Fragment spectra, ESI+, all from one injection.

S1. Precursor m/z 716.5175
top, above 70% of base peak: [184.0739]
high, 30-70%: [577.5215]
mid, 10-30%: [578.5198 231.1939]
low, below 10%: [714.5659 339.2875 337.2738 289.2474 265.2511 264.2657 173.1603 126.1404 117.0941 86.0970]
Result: Best ion formula, uncertain: C39H75NO8P+. Class: Glycerophospholipids. (p = 0.80). RT = 11.5 min.
Peak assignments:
86.0970 C5H12N+
265.2511 C18H33O+
337.2738 C21H37O3+
339.2875 C21H39O3+
577.5215 C37H69O4+

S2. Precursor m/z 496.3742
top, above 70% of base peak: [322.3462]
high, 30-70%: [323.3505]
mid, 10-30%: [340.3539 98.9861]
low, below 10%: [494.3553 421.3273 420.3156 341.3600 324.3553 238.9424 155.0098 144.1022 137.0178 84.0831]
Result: C25H55NO6P+; most likely C25H54NO6P as [M+H]+. No structure assigned. Class: Glycerophospholipids. (p = 0.95). RT = 8.3 min.
Peak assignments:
155.0098 C3H8O5P+
322.3462 C22H44N+

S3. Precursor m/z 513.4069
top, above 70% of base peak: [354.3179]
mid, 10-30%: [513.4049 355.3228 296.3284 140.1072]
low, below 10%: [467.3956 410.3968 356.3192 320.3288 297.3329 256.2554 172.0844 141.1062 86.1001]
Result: Unassigned. RT = 11.1 min

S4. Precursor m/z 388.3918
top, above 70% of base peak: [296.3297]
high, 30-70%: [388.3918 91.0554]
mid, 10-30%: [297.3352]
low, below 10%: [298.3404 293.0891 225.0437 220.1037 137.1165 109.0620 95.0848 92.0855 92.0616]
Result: N-Benzyldimethylstearyl ammonium, CCCCCCCCCCCCCCCCCC[N+](C)(C)Cc1ccccc1 or a close isomer (C27H50N, [M]+). Class: Benzene and substituted derivatives. (p = 0.95). RT = 9.9 min.
Ranked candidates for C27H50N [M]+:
N-Benzyldimethylstearyl ammonium, CCCCCCCCCCCCCCCCCC[N+](C)(C)Cc1ccccc1, p=0.95
none of these, p=0.05
Peak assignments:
91.0554 C7H7+
296.3297 C20H42N+
388.3918 C27H50N+ precursor

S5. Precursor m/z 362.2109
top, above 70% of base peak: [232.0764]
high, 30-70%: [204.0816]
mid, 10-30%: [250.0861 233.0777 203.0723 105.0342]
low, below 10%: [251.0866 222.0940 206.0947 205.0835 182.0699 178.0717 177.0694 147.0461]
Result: [M+H]+ of Octocrylene (C24H27NO2); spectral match. CCCCC(CC)COC(=O)C(C#N)=C(c1ccccc1)c1ccccc1. Compound class: Benzene and substituted derivatives. RT = 8.5 min.
Peak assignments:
105.0342 C7H5O+
177.0694 C14H9+
203.0723 C15H9N+•
204.0816 C15H10N+ (*C(C#N)=C(c1ccccc1)c1ccccc1)
232.0764 C16H10NO+ (*C(=O)C(C#N)=C(c1ccccc1)c1ccccc1)
250.0861 C16H12NO2+ (*OC(=O)C(C#N)=C(c1ccccc1)c1ccccc1)

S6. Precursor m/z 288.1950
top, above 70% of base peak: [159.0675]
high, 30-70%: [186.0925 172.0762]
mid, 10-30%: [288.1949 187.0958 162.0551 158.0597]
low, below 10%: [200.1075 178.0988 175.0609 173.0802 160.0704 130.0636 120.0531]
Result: Composition C18H26NO2+; not identified further. Class: Quinolines and derivatives. (p = 1.00). RT = 6.3 min.
Peak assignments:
158.0597 C10H8NO+
159.0675 C10H9NO+•
162.0551 C9H8NO2+
172.0762 C11H10NO+
186.0925 C12H12NO+
200.1075 C13H14NO+
288.1949 C18H26NO2+ precursor

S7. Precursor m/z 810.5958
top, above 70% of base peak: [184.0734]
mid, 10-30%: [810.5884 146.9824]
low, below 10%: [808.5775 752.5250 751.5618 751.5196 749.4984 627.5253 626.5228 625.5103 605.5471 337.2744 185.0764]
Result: C46H85NO8P+; most likely C46H84NO8P as [M+H]+. No structure assigned. Class: Glycerophospholipids. (p = 0.94). RT = 11.1 min.
Peak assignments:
752.5250 C42H75NO8P+

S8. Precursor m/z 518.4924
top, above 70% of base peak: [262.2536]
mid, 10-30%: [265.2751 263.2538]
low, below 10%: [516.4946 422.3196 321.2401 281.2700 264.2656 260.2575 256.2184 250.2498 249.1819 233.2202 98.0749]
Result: Composition C34H64NO2+; not identified further. (p = 1.00). RT = 11.4 min.
Peak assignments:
260.2575 C15H34NO2+
262.2536 C18H32N+

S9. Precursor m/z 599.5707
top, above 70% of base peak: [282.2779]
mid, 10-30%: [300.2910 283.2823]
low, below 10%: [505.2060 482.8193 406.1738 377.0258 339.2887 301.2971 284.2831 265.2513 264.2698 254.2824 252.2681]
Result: Composition C36H75N2O4+; not identified further. (p = 1.00). RT = 6.6 min.
Peak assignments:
252.2681 C17H34N+
264.2698 C18H34N+
282.2779 C18H36NO+
300.2910 C18H38NO2+

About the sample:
Source: Homo sapiens
Instrument: maXis
Sample: method: Bruker maXis Impact II, C18 reversed-phase LC-MS/MS; clinical group: cystic fibrosis; material: sputum; extract: ethyl acetate and methanol
Data set: Longitudinal CF Sputum Samples
Keywords: Cystic Fibrosis
